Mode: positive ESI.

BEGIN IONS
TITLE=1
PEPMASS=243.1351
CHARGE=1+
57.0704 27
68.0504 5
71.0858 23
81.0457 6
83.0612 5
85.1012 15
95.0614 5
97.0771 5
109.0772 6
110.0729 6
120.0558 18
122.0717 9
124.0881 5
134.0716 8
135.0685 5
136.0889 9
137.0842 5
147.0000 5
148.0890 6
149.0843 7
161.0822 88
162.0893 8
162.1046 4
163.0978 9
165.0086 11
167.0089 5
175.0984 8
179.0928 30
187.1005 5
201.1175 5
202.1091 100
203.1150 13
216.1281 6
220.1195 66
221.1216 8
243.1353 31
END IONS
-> Ion formula C12H15N6+; adduct and structure open. Another ion of the same compound would help confirm this. (p = 0.97). It comes off at 457 s.
Annotated peaks: m/z 57.0704 C4H9+ loss of C8H6N6; m/z 68.0504 C4H6N+ loss of C8H9N5; m/z 71.0858 C5H11+ loss of C7H4N6; m/z 81.0457 C4H5N2+ loss of C8H10N4; m/z 83.0612 C4H7N2+ loss of C8H8N4; m/z 95.0614 C5H7N2+ loss of C7H8N4; m/z 97.0771 C5H9N2+ loss of C7H6N4; m/z 109.0772 C6H9N2+ loss of C6H6N4; m/z 120.0558 C6H6N3+ loss of C6H9N3; m/z 122.0717 C6H8N3+ loss of C6H7N3; m/z 124.0881 C6H10N3+ loss of C6H5N3; m/z 134.0716 C7H8N3+ loss of C5H7N3; m/z 161.0822 C8H9N4+ loss of C4H6N2; m/z 163.0978 C8H11N4+ loss of C4H4N2; m/z 175.0984 C9H11N4+ loss of C3H4N2; m/z 202.1091 C10H12N5+ loss of C2H3N; m/z 243.1353 C12H15N6+ precursor

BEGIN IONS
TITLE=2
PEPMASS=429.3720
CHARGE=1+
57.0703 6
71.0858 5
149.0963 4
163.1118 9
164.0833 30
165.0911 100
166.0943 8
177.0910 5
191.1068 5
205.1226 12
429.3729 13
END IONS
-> Ion formula C29H49O2+; adduct and structure open. Likely class: Prenol lipids. (p = 0.98). It comes off at 454 s.
Annotated peaks: m/z 57.0703 C4H9+; m/z 71.0858 C5H11+; m/z 149.0963 C10H13O+; m/z 163.1118 C11H15O+; m/z 164.0833 C10H12O2+•; m/z 165.0911 C10H13O2+; m/z 177.0910 C11H13O2+; m/z 191.1068 C12H15O2+; m/z 205.1226 C13H17O2+; m/z 429.3729 C29H49O2+ precursor
Ranked candidates for C29H48O2 [M+H]+: Cc1c(C)c2c(c(C)c1O)CCC(C)(C=CCC(C)CCCC(C)CCCC(C)C)O2 26%; none of these 74%

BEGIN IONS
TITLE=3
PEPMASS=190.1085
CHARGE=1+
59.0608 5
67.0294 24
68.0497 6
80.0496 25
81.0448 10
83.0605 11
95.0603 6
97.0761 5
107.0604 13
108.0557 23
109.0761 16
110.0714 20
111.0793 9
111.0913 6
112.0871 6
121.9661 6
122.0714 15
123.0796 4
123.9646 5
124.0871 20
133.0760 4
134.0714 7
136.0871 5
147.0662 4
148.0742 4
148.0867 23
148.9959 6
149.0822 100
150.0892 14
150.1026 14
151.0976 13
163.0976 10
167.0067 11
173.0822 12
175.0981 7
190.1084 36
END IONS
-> Ion formula C9H12N5+; adduct and structure open. (p = 0.99). It comes off at 374 s.
Annotated peaks: m/z 59.0608 C2H7N2+ loss of C7H5N3; m/z 67.0294 C3H3N2+ loss of C6H9N3; m/z 68.0497 C4H6N+ loss of C5H6N4; m/z 80.0496 C5H6N+ loss of C4H6N4; m/z 81.0448 C4H5N2+ loss of C5H7N3; m/z 83.0605 C4H7N2+ loss of C5H5N3; m/z 95.0603 C5H7N2+ loss of C4H5N3; m/z 97.0761 C5H9N2+ loss of C4H3N3; m/z 107.0604 C6H7N2+ loss of C3H5N3; m/z 108.0557 C5H6N3+ loss of C4H6N2; m/z 109.0761 C6H9N2+ loss of C3H3N3; m/z 110.0714 C5H8N3+ loss of C4H4N2; m/z 112.0871 C5H10N3+ loss of C4H2N2; m/z 122.0714 C6H8N3+ loss of C3H4N2; m/z 124.0871 C6H10N3+ loss of C3H2N2; m/z 133.0760 C8H9N2+ loss of CH3N3; m/z 134.0714 C7H8N3+ loss of C2H4N2; m/z 136.0871 C7H10N3+ loss of C2H2N2; m/z 147.0662 C7H7N4+ loss of C2H5N; m/z 148.0867 C8H10N3+ loss of CH2N2; m/z 149.0822 C7H9N4+ loss of C2H3N; m/z 150.0892 C7H10N4+•; m/z 150.1026 C8H12N3+ loss of CN2; m/z 151.0976 C7H11N4+ loss of C2HN; m/z 163.0976 C8H11N4+ loss of HCN; m/z 173.0822 C9H9N4+ loss of NH3; m/z 190.1084 C9H12N5+ precursor

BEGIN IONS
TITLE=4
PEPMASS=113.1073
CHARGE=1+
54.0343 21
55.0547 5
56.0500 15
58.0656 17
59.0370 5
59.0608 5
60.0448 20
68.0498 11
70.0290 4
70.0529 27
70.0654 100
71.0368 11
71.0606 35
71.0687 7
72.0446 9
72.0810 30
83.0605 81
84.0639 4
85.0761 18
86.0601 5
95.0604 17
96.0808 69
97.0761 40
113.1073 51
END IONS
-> Ion formula C6H13N2+; adduct and structure open. (p = 0.96). It comes off at 457 s.
Annotated peaks: m/z 54.0343 C3H4N+ loss of C3H9N; m/z 55.0547 C4H7+ loss of C2H6N2; m/z 56.0500 C3H6N+ loss of C3H7N; m/z 58.0656 C3H8N+ loss of C3H5N; m/z 59.0608 C2H7N2+ loss of C4H6; m/z 68.0498 C4H6N+ loss of C2H7N; m/z 70.0654 C4H8N+ loss of C2H5N; m/z 71.0606 C3H7N2+ loss of C3H6; m/z 72.0810 C4H10N+ loss of C2H3N; m/z 83.0605 C4H7N2+ loss of C2H6; m/z 85.0761 C4H9N2+ loss of C2H4; m/z 96.0808 C6H10N+ loss of NH3; m/z 97.0761 C5H9N2+ loss of CH4; m/z 113.1073 C6H13N2+ precursor

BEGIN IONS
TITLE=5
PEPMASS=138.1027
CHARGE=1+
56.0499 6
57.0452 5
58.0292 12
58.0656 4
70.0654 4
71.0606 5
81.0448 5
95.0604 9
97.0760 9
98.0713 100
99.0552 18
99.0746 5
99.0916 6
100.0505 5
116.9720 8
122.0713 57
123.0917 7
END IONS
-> Ion formula C7H12N3+; adduct and structure open. (p = 0.99). It comes off at 402 s.
Annotated peaks: m/z 56.0499 C3H6N+ loss of C4H6N2; m/z 57.0452 C2H5N2+ loss of C5H7N; m/z 58.0656 C3H8N+ loss of C4H4N2; m/z 70.0654 C4H8N+ loss of C3H4N2; m/z 71.0606 C3H7N2+ loss of C4H5N; m/z 81.0448 C4H5N2+ loss of C3H7N; m/z 95.0604 C5H7N2+ loss of C2H5N; m/z 97.0760 C5H9N2+ loss of C2H3N; m/z 98.0713 C4H8N3+ loss of C3H4; m/z 99.0916 C5H11N2+ loss of C2HN; m/z 122.0713 C6H8N3+ loss of CH4

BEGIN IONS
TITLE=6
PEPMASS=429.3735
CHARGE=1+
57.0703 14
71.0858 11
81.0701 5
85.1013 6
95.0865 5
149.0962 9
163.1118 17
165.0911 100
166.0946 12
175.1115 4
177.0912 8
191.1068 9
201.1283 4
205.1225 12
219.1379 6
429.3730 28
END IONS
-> Ion formula C29H49O2+; adduct and structure open. Likely class: Prenol lipids. (p = 0.99). It comes off at 420 s.
Annotated peaks: m/z 57.0703 C4H9+; m/z 71.0858 C5H11+; m/z 81.0701 C6H9+; m/z 85.1013 C6H13+; m/z 95.0865 C7H11+; m/z 149.0962 C10H13O+; m/z 163.1118 C11H15O+; m/z 165.0911 C10H13O2+; m/z 175.1115 C12H15O+; m/z 177.0912 C11H13O2+; m/z 191.1068 C12H15O2+; m/z 201.1283 C14H17O+; m/z 205.1225 C13H17O2+; m/z 219.1379 C14H19O2+; m/z 429.3730 C29H49O2+ precursor
Ranked candidates: Cc1c(C)c2c(c(C)c1O)C=CC(C)(CCCC(C)CCCC(C)CCCC(C)C)O2 as [M+H]+ 12%; Tocopherylquinone, CC1=C(C)C(=O)C(CCC(C)(O)CCCC(C)CCCC(C)CCCC(C)C)=C(C)C1=O as [M+H-H2O]+ 9%; Cc1c(C)c2c(c(C)c1O)CCC(C)(CCCC(C)CCCC(C)CCCC(C)(C)O)O2 as [M+H-H2O]+ 4%; 13-hydroxy-alpha-tocopherol, Cc1c(C)c2c(c(C)c1O)CCC(C)(CCCC(C)CCCC(C)CCCC(C)CO)O2 as [M+H-H2O]+ 3%; none of these 72%

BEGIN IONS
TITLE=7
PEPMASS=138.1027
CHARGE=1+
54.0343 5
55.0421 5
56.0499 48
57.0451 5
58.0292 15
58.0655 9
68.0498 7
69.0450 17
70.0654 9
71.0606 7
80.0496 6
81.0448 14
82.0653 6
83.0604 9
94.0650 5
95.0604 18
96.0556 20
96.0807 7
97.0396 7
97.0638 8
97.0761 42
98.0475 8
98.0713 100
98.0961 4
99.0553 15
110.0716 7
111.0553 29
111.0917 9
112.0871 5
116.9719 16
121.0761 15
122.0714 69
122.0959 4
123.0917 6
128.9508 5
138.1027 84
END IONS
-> Ion formula C7H12N3+; adduct and structure open. (p = 0.96). It comes off at 452 s.
Annotated peaks: m/z 54.0343 C3H4N+ loss of C4H8N2; m/z 56.0499 C3H6N+ loss of C4H6N2; m/z 57.0451 C2H5N2+ loss of C5H7N; m/z 58.0655 C3H8N+ loss of C4H4N2; m/z 68.0498 C4H6N+ loss of C3H6N2; m/z 69.0450 C3H5N2+ loss of C4H7N; m/z 70.0654 C4H8N+ loss of C3H4N2; m/z 71.0606 C3H7N2+ loss of C4H5N; m/z 80.0496 C5H6N+ loss of C2H6N2; m/z 81.0448 C4H5N2+ loss of C3H7N; m/z 82.0653 C5H8N+ loss of C2H4N2; m/z 83.0604 C4H7N2+ loss of C3H5N; m/z 94.0650 C6H8N+ loss of CH4N2; m/z 95.0604 C5H7N2+ loss of C2H5N; m/z 96.0556 C4H6N3+ loss of C3H6; m/z 96.0807 C6H10N+ loss of CH2N2; m/z 97.0761 C5H9N2+ loss of C2H3N; m/z 98.0713 C4H8N3+ loss of C3H4; m/z 98.0961 C6H12N+ loss of CN2; m/z 110.0716 C5H8N3+ loss of C2H4; m/z 111.0917 C6H11N2+ loss of HCN; m/z 112.0871 C5H10N3+ loss of C2H2; m/z 121.0761 C7H9N2+ loss of NH3; m/z 122.0714 C6H8N3+ loss of CH4; m/z 138.1027 C7H12N3+ precursor

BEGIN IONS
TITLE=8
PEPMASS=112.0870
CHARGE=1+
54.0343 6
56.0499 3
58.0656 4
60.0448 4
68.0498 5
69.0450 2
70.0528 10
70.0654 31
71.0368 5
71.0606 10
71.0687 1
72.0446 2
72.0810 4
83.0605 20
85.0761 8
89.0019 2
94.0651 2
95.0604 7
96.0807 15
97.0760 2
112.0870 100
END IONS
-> Ion formula C5H10N3+; adduct and structure open. (p = 1.00). It comes off at 457 s.
Annotated peaks: m/z 54.0343 C3H4N+ loss of C2H6N2; m/z 56.0499 C3H6N+ loss of C2H4N2; m/z 58.0656 C3H8N+ loss of C2H2N2; m/z 68.0498 C4H6N+ loss of CH4N2; m/z 69.0450 C3H5N2+ loss of C2H5N; m/z 70.0654 C4H8N+ loss of CH2N2; m/z 71.0606 C3H7N2+ loss of C2H3N; m/z 72.0810 C4H10N+ loss of CN2; m/z 83.0605 C4H7N2+ loss of CH3N; m/z 85.0761 C4H9N2+ loss of HCN; m/z 95.0604 C5H7N2+ loss of NH3; m/z 112.0870 C5H10N3+ precursor

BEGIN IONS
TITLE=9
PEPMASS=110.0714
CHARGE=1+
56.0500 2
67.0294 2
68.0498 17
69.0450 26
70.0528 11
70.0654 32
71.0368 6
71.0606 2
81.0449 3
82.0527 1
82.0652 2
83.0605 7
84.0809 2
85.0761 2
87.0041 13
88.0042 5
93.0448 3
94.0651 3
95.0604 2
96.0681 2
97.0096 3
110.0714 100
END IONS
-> Ion formula C5H8N3+; adduct and structure open. (p = 1.00). It comes off at 375 s.
Annotated peaks: m/z 56.0500 C3H6N+ loss of C2H2N2; m/z 67.0294 C3H3N2+ loss of C2H5N; m/z 68.0498 C4H6N+ loss of CH2N2; m/z 69.0450 C3H5N2+ loss of C2H3N; m/z 70.0654 C4H8N+ loss of CN2; m/z 71.0606 C3H7N2+ loss of C2HN; m/z 81.0449 C4H5N2+ loss of CH3N; m/z 83.0605 C4H7N2+ loss of HCN; m/z 93.0448 C5H5N2+ loss of NH3; m/z 110.0714 C5H8N3+ precursor

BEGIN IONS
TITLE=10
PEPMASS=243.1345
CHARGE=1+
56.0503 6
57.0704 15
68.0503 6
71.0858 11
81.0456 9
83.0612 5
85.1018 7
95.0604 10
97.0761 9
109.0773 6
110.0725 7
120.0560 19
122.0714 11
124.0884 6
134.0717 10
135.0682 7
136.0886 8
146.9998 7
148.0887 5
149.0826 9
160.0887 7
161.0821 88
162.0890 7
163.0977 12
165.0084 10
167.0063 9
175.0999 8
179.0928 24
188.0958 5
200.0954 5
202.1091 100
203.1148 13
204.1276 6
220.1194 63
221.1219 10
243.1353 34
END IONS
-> Ion formula C12H15N6+; adduct and structure open. Another ion of the same compound would help confirm this. (p = 0.95). It comes off at 416 s.
Annotated peaks: m/z 56.0503 C3H6N+ loss of C9H9N5; m/z 57.0704 C4H9+ loss of C8H6N6; m/z 68.0503 C4H6N+ loss of C8H9N5; m/z 71.0858 C5H11+ loss of C7H4N6; m/z 81.0456 C4H5N2+ loss of C8H10N4; m/z 83.0612 C4H7N2+ loss of C8H8N4; m/z 95.0604 C5H7N2+ loss of C7H8N4; m/z 97.0761 C5H9N2+ loss of C7H6N4; m/z 120.0560 C6H6N3+ loss of C6H9N3; m/z 122.0714 C6H8N3+ loss of C6H7N3; m/z 134.0717 C7H8N3+ loss of C5H7N3; m/z 149.0826 C7H9N4+ loss of C5H6N2; m/z 161.0821 C8H9N4+ loss of C4H6N2; m/z 163.0977 C8H11N4+ loss of C4H4N2; m/z 202.1091 C10H12N5+ loss of C2H3N; m/z 243.1353 C12H15N6+ precursor

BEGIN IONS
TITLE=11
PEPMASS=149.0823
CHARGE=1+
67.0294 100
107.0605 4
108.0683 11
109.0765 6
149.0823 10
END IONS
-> Ion formula C7H9N4+; adduct and structure open. (p = 1.00). It comes off at 345 s.
Annotated peaks: m/z 67.0294 C3H3N2+ loss of C4H6N2; m/z 107.0605 C6H7N2+ loss of CH2N2; m/z 108.0683 C6H8N2+•; m/z 109.0765 C6H9N2+ loss of CN2; m/z 149.0823 C7H9N4+ precursor

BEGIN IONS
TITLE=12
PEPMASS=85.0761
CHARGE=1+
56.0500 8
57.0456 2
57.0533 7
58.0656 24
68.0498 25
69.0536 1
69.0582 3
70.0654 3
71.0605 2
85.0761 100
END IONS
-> Ion formula C4H9N2+; adduct and structure open. (p = 0.92). It comes off at 431 s.
Annotated peaks: m/z 56.0500 C3H6N+ loss of CH3N; m/z 57.0456 C2H5N2+ loss of C2H4; m/z 58.0656 C3H8N+ loss of HCN; m/z 68.0498 C4H6N+ loss of NH3; m/z 71.0605 C3H7N2+ loss of CH2; m/z 85.0761 C4H9N2+ precursor

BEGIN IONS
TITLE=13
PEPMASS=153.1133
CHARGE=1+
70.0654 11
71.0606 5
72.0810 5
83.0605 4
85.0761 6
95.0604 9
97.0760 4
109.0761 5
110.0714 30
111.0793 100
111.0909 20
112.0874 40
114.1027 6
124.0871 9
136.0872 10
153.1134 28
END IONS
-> Ion formula C7H13N4+; adduct and structure open. (p = 1.00). It comes off at 373 s.
Annotated peaks: m/z 70.0654 C4H8N+ loss of C3H5N3; m/z 71.0606 C3H7N2+ loss of C4H6N2; m/z 72.0810 C4H10N+ loss of C3H3N3; m/z 83.0605 C4H7N2+ loss of C3H6N2; m/z 85.0761 C4H9N2+ loss of C3H4N2; m/z 95.0604 C5H7N2+ loss of C2H6N2; m/z 97.0760 C5H9N2+ loss of C2H4N2; m/z 109.0761 C6H9N2+ loss of CH4N2; m/z 110.0714 C5H8N3+ loss of C2H5N; m/z 111.0909 C6H11N2+ loss of CH2N2; m/z 112.0874 C5H10N3+ loss of C2H3N; m/z 114.1027 C5H12N3+ loss of C2HN; m/z 124.0871 C6H10N3+ loss of CH3N; m/z 136.0872 C7H10N3+ loss of NH3; m/z 153.1134 C7H13N4+ precursor

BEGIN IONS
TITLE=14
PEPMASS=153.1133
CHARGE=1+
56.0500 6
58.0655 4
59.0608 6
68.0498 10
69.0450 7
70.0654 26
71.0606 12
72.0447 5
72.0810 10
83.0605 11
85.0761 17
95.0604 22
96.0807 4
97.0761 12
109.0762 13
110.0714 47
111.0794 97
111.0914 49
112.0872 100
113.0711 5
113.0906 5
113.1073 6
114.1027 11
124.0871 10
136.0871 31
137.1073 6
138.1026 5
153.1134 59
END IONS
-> Ion formula C7H13N4+; adduct and structure open. (p = 1.00). It comes off at 394 s.
Annotated peaks: m/z 56.0500 C3H6N+ loss of C4H7N3; m/z 58.0655 C3H8N+ loss of C4H5N3; m/z 59.0608 C2H7N2+ loss of C5H6N2; m/z 68.0498 C4H6N+ loss of C3H7N3; m/z 69.0450 C3H5N2+ loss of C4H8N2; m/z 70.0654 C4H8N+ loss of C3H5N3; m/z 71.0606 C3H7N2+ loss of C4H6N2; m/z 72.0810 C4H10N+ loss of C3H3N3; m/z 83.0605 C4H7N2+ loss of C3H6N2; m/z 85.0761 C4H9N2+ loss of C3H4N2; m/z 95.0604 C5H7N2+ loss of C2H6N2; m/z 96.0807 C6H10N+ loss of CH3N3; m/z 97.0761 C5H9N2+ loss of C2H4N2; m/z 109.0762 C6H9N2+ loss of CH4N2; m/z 110.0714 C5H8N3+ loss of C2H5N; m/z 111.0914 C6H11N2+ loss of CH2N2; m/z 112.0872 C5H10N3+ loss of C2H3N; m/z 113.1073 C6H13N2+ loss of CN2; m/z 114.1027 C5H12N3+ loss of C2HN; m/z 124.0871 C6H10N3+ loss of CH3N; m/z 136.0871 C7H10N3+ loss of NH3; m/z 153.1134 C7H13N4+ precursor

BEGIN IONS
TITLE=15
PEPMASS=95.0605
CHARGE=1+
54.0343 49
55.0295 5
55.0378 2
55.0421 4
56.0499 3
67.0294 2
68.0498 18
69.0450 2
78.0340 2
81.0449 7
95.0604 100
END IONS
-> Ion formula C5H7N2+; adduct and structure open. (p = 0.92). It comes off at 413 s.
Annotated peaks: m/z 54.0343 C3H4N+ loss of C2H3N; m/z 55.0295 C2H3N2+ loss of C3H4; m/z 56.0499 C3H6N+ loss of C2HN; m/z 67.0294 C3H3N2+ loss of C2H4; m/z 68.0498 C4H6N+ loss of HCN; m/z 69.0450 C3H5N2+ loss of C2H2; m/z 78.0340 C5H4N+ loss of NH3; m/z 81.0449 C4H5N2+ loss of CH2; m/z 95.0604 C5H7N2+ precursor

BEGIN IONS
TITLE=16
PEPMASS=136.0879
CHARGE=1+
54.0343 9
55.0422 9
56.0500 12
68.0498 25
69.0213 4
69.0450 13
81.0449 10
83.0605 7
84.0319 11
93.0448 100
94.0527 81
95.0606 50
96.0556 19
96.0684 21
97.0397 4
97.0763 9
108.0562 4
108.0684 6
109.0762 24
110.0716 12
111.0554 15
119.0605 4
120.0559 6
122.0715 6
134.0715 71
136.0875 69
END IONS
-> Ion formula C7H10N3+; adduct and structure open. (p = 1.00). It comes off at 359 s.
Annotated peaks: m/z 54.0343 C3H4N+ loss of C4H6N2; m/z 56.0500 C3H6N+ loss of C4H4N2; m/z 68.0498 C4H6N+ loss of C3H4N2; m/z 69.0450 C3H5N2+ loss of C4H5N; m/z 81.0449 C4H5N2+ loss of C3H5N; m/z 83.0605 C4H7N2+ loss of C3H3N; m/z 93.0448 C5H5N2+ loss of C2H5N; m/z 94.0527 C5H6N2+•; m/z 95.0606 C5H7N2+ loss of C2H3N; m/z 97.0763 C5H9N2+ loss of C2HN; m/z 108.0562 C5H6N3+ loss of C2H4; m/z 109.0762 C6H9N2+ loss of HCN; m/z 110.0716 C5H8N3+ loss of C2H2; m/z 119.0605 C7H7N2+ loss of NH3; m/z 120.0559 C6H6N3+ loss of CH4; m/z 122.0715 C6H8N3+ loss of CH2; m/z 136.0875 C7H10N3+ precursor

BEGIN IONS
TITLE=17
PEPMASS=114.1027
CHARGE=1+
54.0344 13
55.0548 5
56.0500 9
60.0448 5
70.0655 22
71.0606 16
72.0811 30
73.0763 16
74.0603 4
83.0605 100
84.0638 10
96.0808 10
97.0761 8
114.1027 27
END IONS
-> Ion formula C5H12N3+; adduct and structure open. (p = 1.00). It comes off at 349 s.
Annotated peaks: m/z 54.0344 C3H4N+ loss of C2H8N2; m/z 55.0548 C4H7+ loss of CH5N3; m/z 56.0500 C3H6N+ loss of C2H6N2; m/z 70.0655 C4H8N+ loss of CH4N2; m/z 71.0606 C3H7N2+ loss of C2H5N; m/z 72.0811 C4H10N+ loss of CH2N2; m/z 73.0763 C3H9N2+ loss of C2H3N; m/z 83.0605 C4H7N2+ loss of CH5N; m/z 97.0761 C5H9N2+ loss of NH3; m/z 114.1027 C5H12N3+ precursor

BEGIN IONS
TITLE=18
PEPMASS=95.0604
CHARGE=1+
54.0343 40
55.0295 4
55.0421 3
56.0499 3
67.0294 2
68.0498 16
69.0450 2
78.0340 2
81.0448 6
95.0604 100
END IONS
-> Ion formula C5H7N2+; adduct and structure open. (p = 0.92). It comes off at 437 s.
Annotated peaks: m/z 54.0343 C3H4N+ loss of C2H3N; m/z 55.0295 C2H3N2+ loss of C3H4; m/z 56.0499 C3H6N+ loss of C2HN; m/z 67.0294 C3H3N2+ loss of C2H4; m/z 68.0498 C4H6N+ loss of HCN; m/z 69.0450 C3H5N2+ loss of C2H2; m/z 78.0340 C5H4N+ loss of NH3; m/z 81.0448 C4H5N2+ loss of CH2; m/z 95.0604 C5H7N2+ precursor

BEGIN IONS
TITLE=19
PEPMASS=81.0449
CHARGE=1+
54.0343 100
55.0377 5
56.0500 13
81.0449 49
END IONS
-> C4H5N2+; most likely C4H4N2 as [M+H]+. No structure assigned. (p = 0.98). It comes off at 464 s.
Annotated peaks: m/z 54.0343 C3H4N+ loss of HCN; m/z 81.0449 C4H5N2+ precursor
Ranked candidates for C4H4N2 [M+H]+: Pyrazine, c1cnccn1 32%; Pyrimidine, c1cncnc1 26%; Pyridazine, c1ccnnc1 7%; none of these 35%

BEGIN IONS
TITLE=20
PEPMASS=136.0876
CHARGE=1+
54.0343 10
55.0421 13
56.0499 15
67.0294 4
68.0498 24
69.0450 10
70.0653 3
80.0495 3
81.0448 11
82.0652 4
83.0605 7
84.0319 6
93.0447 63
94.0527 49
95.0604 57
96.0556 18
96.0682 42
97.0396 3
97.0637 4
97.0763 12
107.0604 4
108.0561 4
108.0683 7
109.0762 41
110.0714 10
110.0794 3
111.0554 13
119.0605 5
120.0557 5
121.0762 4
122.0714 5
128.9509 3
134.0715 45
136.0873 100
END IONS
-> Ion formula C7H10N3+; adduct and structure open. (p = 1.00). It comes off at 418 s.
Annotated peaks: m/z 54.0343 C3H4N+ loss of C4H6N2; m/z 56.0499 C3H6N+ loss of C4H4N2; m/z 67.0294 C3H3N2+ loss of C4H7N; m/z 68.0498 C4H6N+ loss of C3H4N2; m/z 69.0450 C3H5N2+ loss of C4H5N; m/z 70.0653 C4H8N+ loss of C3H2N2; m/z 80.0495 C5H6N+ loss of C2H4N2; m/z 81.0448 C4H5N2+ loss of C3H5N; m/z 82.0652 C5H8N+ loss of C2H2N2; m/z 83.0605 C4H7N2+ loss of C3H3N; m/z 93.0447 C5H5N2+ loss of C2H5N; m/z 94.0527 C5H6N2+•; m/z 95.0604 C5H7N2+ loss of C2H3N; m/z 96.0556 C4H6N3+ loss of C3H4; m/z 97.0763 C5H9N2+ loss of C2HN; m/z 107.0604 C6H7N2+ loss of CH3N; m/z 108.0561 C5H6N3+ loss of C2H4; m/z 108.0683 C6H8N2+•; m/z 109.0762 C6H9N2+ loss of HCN; m/z 110.0714 C5H8N3+ loss of C2H2; m/z 119.0605 C7H7N2+ loss of NH3; m/z 120.0557 C6H6N3+ loss of CH4; m/z 122.0714 C6H8N3+ loss of CH2; m/z 136.0873 C7H10N3+ precursor

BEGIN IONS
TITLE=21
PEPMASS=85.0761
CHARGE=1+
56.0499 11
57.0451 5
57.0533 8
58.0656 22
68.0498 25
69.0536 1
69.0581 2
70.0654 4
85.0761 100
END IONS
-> Ion formula C4H9N2+; adduct and structure open. (p = 0.92). It comes off at 401 s.
Annotated peaks: m/z 56.0499 C3H6N+ loss of CH3N; m/z 57.0451 C2H5N2+ loss of C2H4; m/z 58.0656 C3H8N+ loss of HCN; m/z 68.0498 C4H6N+ loss of NH3; m/z 85.0761 C4H9N2+ precursor

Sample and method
Sample origin: Mus musculus
MS platform: Q-Exactive
Preparation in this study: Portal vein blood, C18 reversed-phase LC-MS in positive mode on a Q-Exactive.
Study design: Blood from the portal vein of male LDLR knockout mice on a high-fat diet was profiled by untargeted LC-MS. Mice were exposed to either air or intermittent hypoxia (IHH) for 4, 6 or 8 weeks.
Run details: genotype: LDLR knockout; medium: high-fat diet; material: portal vein blood; method: C18 reversed-phase, positive mode, Q-Exactive
Project: Mouse Blood Metabolites
